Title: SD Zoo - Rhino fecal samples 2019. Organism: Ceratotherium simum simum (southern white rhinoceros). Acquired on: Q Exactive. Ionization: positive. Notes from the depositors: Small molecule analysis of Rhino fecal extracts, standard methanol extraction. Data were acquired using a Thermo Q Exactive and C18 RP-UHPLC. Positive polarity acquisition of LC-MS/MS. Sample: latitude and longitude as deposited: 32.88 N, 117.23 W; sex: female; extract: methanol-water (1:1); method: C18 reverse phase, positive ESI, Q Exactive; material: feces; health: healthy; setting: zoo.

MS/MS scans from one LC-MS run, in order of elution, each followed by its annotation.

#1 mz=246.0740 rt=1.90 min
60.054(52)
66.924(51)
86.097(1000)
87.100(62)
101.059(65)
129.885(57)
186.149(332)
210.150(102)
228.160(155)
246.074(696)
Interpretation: Unknown.

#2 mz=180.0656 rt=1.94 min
80.050(186)
94.065(1000) C6H8N+
101.060(94)
120.044(61) C7H6NO+
133.065(67)
134.061(59) C8H8NO+
136.076(64) C8H10NO+
138.055(70) C7H8NO2+
162.055(125) C9H8NO2+
180.066(419) C9H10NO3+ precursor
Interpretation: Tentative: 4-Acetamidobenzoic acid (C9H9NO3, [M+H]+), CC(=O)Nc1ccc(C(=O)O)cc1, or a close isomer. Class: Benzenoids / Benzene and substituted derivatives.

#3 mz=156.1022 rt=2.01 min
67.055(264) C5H7+
72.937(58)
74.097(48) C4H12N+
93.070(106) C7H9+
95.086(315) C7H11+
110.071(155)
111.081(121) C7H11O+
139.075(1000) C8H11O2+
140.079(44)
156.102(274) C8H14NO2+ precursor
Interpretation: Composition C8H14NO2+; not identified further.

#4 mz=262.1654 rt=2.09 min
88.040(133) C3H6NO2+
116.071(209) C5H10NO2+
120.081(284) C8H10N+
166.123(95) C10H16NO+
182.155(135) C11H20NO+
184.133(1000) C10H18NO2+
202.144(101) C10H20NO3+
226.144(207) C12H20NO3+
244.153(71)
262.165(368) C12H24NO5+ precursor
Interpretation: C12H24NO5+; most likely C12H23NO5 as [M+H]+. No structure assigned.

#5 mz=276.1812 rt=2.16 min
54.959(53)
62.060(59) C2H8NO+
70.065(110) C4H8N+
198.148(148) C11H20NO2+
216.160(1000) C11H22NO3+
217.163(78)
276.183(363) C13H26NO5+ precursor
Interpretation: C13H26NO5+; most likely C13H25NO5 as [M+H]+. No structure assigned.

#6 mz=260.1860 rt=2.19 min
55.055(102) C4H7+
84.081(112) C5H10N+
100.075(71) C5H10NO+
101.060(146) C5H9O2+
112.076(77) C6H10NO+
142.123(62) C8H16NO+
146.045(73) C5H8NO4+
198.077(103)
224.165(141) C13H22NO2+
260.186(1000) C13H26NO4+ precursor
Interpretation: Composition C13H26NO4+; not identified further. Class: Fatty Acyls.

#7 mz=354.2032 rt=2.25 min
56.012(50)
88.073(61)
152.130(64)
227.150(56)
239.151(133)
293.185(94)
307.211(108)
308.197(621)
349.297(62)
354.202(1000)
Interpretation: Not annotated.

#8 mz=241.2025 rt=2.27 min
69.070(145) C5H9+
70.065(38) C4H8N+
113.107(288) C6H13N2+
114.091(463) C6H12NO+
115.087(91) C5H11N2O+
131.118(115) C6H15N2O+
156.113(455) C7H14N3O+
173.140(378) C7H17N4O+
195.149(39) C11H19N2O+
241.202(1000) C12H25N4O+ precursor
Interpretation: C12H25N4O+; most likely C12H24N4O as [M+H]+. No structure assigned. Class: Carboxylic acids and derivatives.
Chance of each structure for C12H24N4O [M+H]+: CC(=O)NCCCCNC(N)=NCC=C(C)C: 29%; CC(=O)NCCCCN(CC=C(C)C)C(=N)N: 24%; none of these: 47%

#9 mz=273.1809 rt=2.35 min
192.138(49) C12H18NO+
193.122(41) C12H17O2+
210.149(55) C12H20NO2+
211.133(57) C12H19O3+
219.149(110) C13H19N2O+
237.159(40) C13H21N2O2+
238.144(34) C13H20NO3+
255.114(40)
255.171(215) C13H23N2O3+
273.181(1000) C13H25N2O4+ precursor
Interpretation: C13H25N2O4+; most likely C13H24N2O4 as [M+H]+. No structure assigned.

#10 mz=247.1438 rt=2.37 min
55.055(36) C4H7+
101.059(46) C5H9O2+
112.086(41)
130.065(55) C9H8N+
147.092(149) C9H11N2+
229.135(53)
247.144(1000) C14H19N2O2+ precursor
Interpretation: Composition C14H19N2O2+; not identified further.

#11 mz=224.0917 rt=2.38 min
55.055(189) C4H7+
59.050(98) C3H7O+
83.049(98) C5H7O+
101.060(330) C5H9O2+
120.081(102) C8H10N+
124.039(1000) C6H6NO2+
138.055(127) C7H8NO2+
150.091(106) C9H12NO+
180.102(216) C10H14NO2+
224.092(189) C11H14NO4+ precursor
Interpretation: C11H14NO4+; most likely C11H14NO4 as [M]+. No structure assigned.
Chance of each structure for C11H14NO4 [M]+: O=C(O)CCCC[n+]1cccc(C(=O)O)c1 (in silico): 15%; none of these: 85%

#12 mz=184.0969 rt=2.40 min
55.055(43) C4H7+
84.960(65)
96.080(48) C6H10N+
100.075(49) C5H10NO+
110.060(97) C6H8NO+
122.097(44) C8H12N+
124.076(1000) C7H10NO+
138.091(322) C8H12NO+
166.086(344) C9H12NO2+
184.097(484) C9H14NO3+ precursor
Interpretation: C9H14NO3+; most likely C9H13NO3 as [M+H]+. No structure assigned.
Chance of each structure for C9H13NO3 [M+H]+: CC1(C)OC(=O)C2C(=O)NCCC21: 7%; O=C(O)CC12CCCN1C(=O)CC2 (in silico): 4%; none of these: 89%

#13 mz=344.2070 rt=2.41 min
84.081(183) C5H10N+
100.076(128) C5H10NO+
101.060(149) C5H9O2+
112.075(264) C6H10NO+
113.071(90)
118.086(192) C5H12NO2+
130.087(124) C6H12NO2+
140.070(96) C7H10NO2+
326.197(194) C17H28NO5+
344.207(1000) C17H30NO6+ precursor
Interpretation: Best ion formula, uncertain: C17H30NO6+. This ion alone may not settle the call.

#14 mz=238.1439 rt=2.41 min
55.055(141) C4H7+
84.081(56) C5H10N+
101.060(225) C5H9O2+
135.081(49) C9H11O+
138.091(581) C8H12NO+
192.102(53) C11H14NO2+
238.144(1000) C13H20NO3+ precursor
Interpretation: Best ion formula, uncertain: C13H20NO3+.

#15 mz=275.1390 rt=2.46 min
84.081(510) C5H10N+
88.039(131) C3H6NO2+
101.060(109) C5H9O2+
112.076(1000) C6H10NO+
130.065(101) C9H8N+
130.086(655) C6H12NO2+
140.071(869) C7H10NO2+
257.129(392) C15H17N2O2+
258.111(173)
275.139(360) C15H19N2O3+ precursor
Interpretation: C15H19N2O3+; most likely C15H18N2O3 as [M+H]+. No structure assigned.
Chance of each structure for C15H18N2O3 [M+H]+: O=C(O)CCCCNCC(=O)c1c[nH]c2ccccc12 (in silico): 10%; none of these: 90%

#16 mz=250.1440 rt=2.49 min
101.059(55) C5H9O2+
150.128(165) C10H16N+
165.055(63) C9H9O3+
173.096(1000) C12H13O+
187.112(128) C13H15O+
209.091(53)
215.107(260) C14H15O2+
233.117(185) C14H17O3+
237.088(70)
250.143(641) C14H20NO3+ precursor
Interpretation: Composition C14H20NO3+; not identified further.

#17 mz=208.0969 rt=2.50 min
55.055(435) C4H7+
80.049(282) C5H6N+
83.049(243) C5H7O+
101.060(646) C5H9O2+
108.044(1000) C6H6NO+
120.081(442) C8H10N+
122.060(351) C7H8NO+
150.091(241) C9H12NO+
162.091(235) C10H12NO+
180.102(668) C10H14NO2+
Interpretation: Composition C11H14NO3+; not identified further.
Chance of each structure: 5-[2-formyl-5-(hydroxymethyl)pyrrol-1-yl]pentanoic acid, O=Cc1ccc(CO)n1CCCCC(=O)O as [M+H-H2O]+ (in silico): 6%; CC(C)C1C(=O)OCc2ccc(C=O)n21 as [M+H]+: 6%; CC(CC(=O)O)Cn1c(C=O)ccc1CO as [M+H-H2O]+ (in silico): 3%; none of these: 85%

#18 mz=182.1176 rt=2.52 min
84.081(246) C5H10N+
100.076(227) C5H10NO+
112.076(949) C6H10NO+
113.964(155)
121.101(134) C9H13+
123.081(110) C8H11O+
138.091(651) C8H12NO+
154.123(1000) C9H16NO+
176.981(129)
182.118(582) C10H16NO2+ precursor
Interpretation: Composition C10H16NO2+; not identified further.
Chance of each structure for C10H17NO3 [M+H-H2O]+: 5-(2-oxopiperidin-1-yl)pentanoic acid, O=C(O)CCCCN1CCCCC1=O: 44%; none of these: 56%

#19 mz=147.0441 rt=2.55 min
84.081(55)
91.054(392) C7H7+
105.070(35)
119.049(1000) C8H7O+
119.085(51)
120.052(45)
122.019(50)
124.015(690)
142.025(77)
147.044(890) C9H7O2+ precursor
Interpretation: Composition C9H7O2+; not identified further.

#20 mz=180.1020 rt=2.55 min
55.055(143) C4H7+
56.965(71)
80.050(385) C5H6N+
83.049(99) C5H7O+
101.060(187) C5H9O2+
120.081(66) C8H10N+
121.101(127) C9H13+
150.091(342) C9H12NO+
163.112(120)
180.102(1000) C10H14NO2+ precursor
Interpretation: Composition C10H14NO2+; not identified further.

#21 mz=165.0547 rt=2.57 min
72.045(51)
91.054(52) C7H7+
119.049(231) C8H7O+
119.085(34)
120.081(32)
141.978(79)
147.044(1000) C9H7O2+
147.080(32)
148.048(73)
165.054(46) C9H9O3+ precursor
Interpretation: Composition C9H9O3+; not identified further. Class: Cinnamic acids and derivatives.

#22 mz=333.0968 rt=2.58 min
195.080(47) C14H11O+
213.091(59) C14H13O2+
223.075(77) C15H11O2+
233.129(46)
241.086(1000) C15H13O3+
242.089(86)
269.081(177) C16H13O4+
287.091(570) C16H15O5+
288.094(58)
315.084(34)
Interpretation: C17H17O7+; most likely C17H16O7 as [M+H]+. No structure assigned.

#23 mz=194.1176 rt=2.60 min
55.055(45) C4H7+
58.066(202) C3H8N+
84.960(76)
94.029(88) C5H4NO+
101.060(45) C5H9O2+
133.101(51) C10H13+
135.044(641) C8H7O2+
136.048(34)
176.071(40)
194.118(1000) C11H16NO2+ precursor
Interpretation: Composition C11H16NO2+; not identified further.
Chance of each structure for C11H16NO2 [M]+: (4-carboxyphenyl)methyl-trimethylazanium, C[N+](C)(C)Cc1ccc(C(=O)O)cc1: 18%; (3-carboxyphenyl)methyl-trimethylazanium, C[N+](C)(C)Cc1cccc(C(=O)O)c1: 4%; none of these: 78%

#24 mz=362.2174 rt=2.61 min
100.076(187) C5H10NO+
101.060(208) C5H9O2+
112.076(136) C6H10NO+
140.071(186) C7H10NO2+
266.175(165) C15H24NO3+
284.186(108) C15H26NO4+
302.196(469) C15H28NO5+
308.186(181) C17H26NO4+
326.197(118) C17H28NO5+
362.218(1000) C17H32NO7+ precursor
Interpretation: C17H32NO7+; most likely C17H31NO7 as [M+H]+. No structure assigned.

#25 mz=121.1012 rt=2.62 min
55.055(49) C4H7+
67.055(350) C5H7+
79.054(762) C6H7+
91.054(62) C7H7+
93.070(850) C7H9+
94.073(36)
95.049(49)
97.008(92)
105.070(41) C8H9+
121.101(1000) C9H13+ precursor
Interpretation: Composition C9H13+; not identified further.

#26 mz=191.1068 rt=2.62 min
93.070(130) C7H9+
107.086(135) C8H11+
119.085(162) C9H11+
131.086(602) C10H11+
135.117(353) C10H15+
145.101(450) C11H13+
149.096(342) C10H13O+
163.112(1000) C11H15O+
173.096(169) C12H13O+
191.106(658) C12H15O2+ precursor
Interpretation: Composition C12H15O2+; not identified further.

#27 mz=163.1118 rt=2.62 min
79.054(212) C6H7+
81.070(85) C6H9+
91.054(84) C7H7+
93.070(261) C7H9+
107.086(219) C8H11+
119.086(300) C9H11+
121.101(74) C9H13+
135.117(402) C10H15+
145.101(141) C11H13+
163.112(1000) C11H15O+ precursor
Interpretation: Composition C11H15O+; not identified further.

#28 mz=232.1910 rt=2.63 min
55.055(122) C4H7+
84.081(195) C5H10N+
100.076(94) C5H10NO+
101.060(178) C5H9O2+
112.076(422) C6H10NO+
114.128(163) C7H16N+
130.086(111) C6H12NO2+
196.170(168) C12H22NO+
214.180(423) C12H24NO2+
232.191(1000) C12H26NO3+ precursor
Interpretation: C12H26NO3+; most likely C12H25NO3 as [M+H]+. No structure assigned.

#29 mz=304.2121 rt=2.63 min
84.081(127) C5H10N+
100.076(123) C5H10NO+
101.060(132) C5H9O2+
112.076(240) C6H10NO+
130.086(130) C6H12NO2+
151.112(130) C10H15O+
168.138(88) C10H18NO+
250.180(183) C15H24NO2+
286.201(345) C15H28NO4+
304.212(1000) C15H30NO5+ precursor
Interpretation: C15H30NO5+; most likely C15H29NO5 as [M+H]+. No structure assigned. Class: Fatty Acyls.
Chance of each structure for C15H29NO5 [M+H]+: O=C(O)CCCCCCCC(O)CNCCCCC(=O)O (in silico): 11%; none of these: 89%

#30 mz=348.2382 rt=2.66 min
100.076(28)
101.060(51) C5H9O2+
117.070(24)
118.086(1000) C5H12NO2+
119.090(39)
174.112(29)
195.138(54)
312.217(39)
330.229(122) C17H32NO5+
348.239(470) C17H34NO6+ precursor
Interpretation: Best ion formula, uncertain: C17H34NO6+.
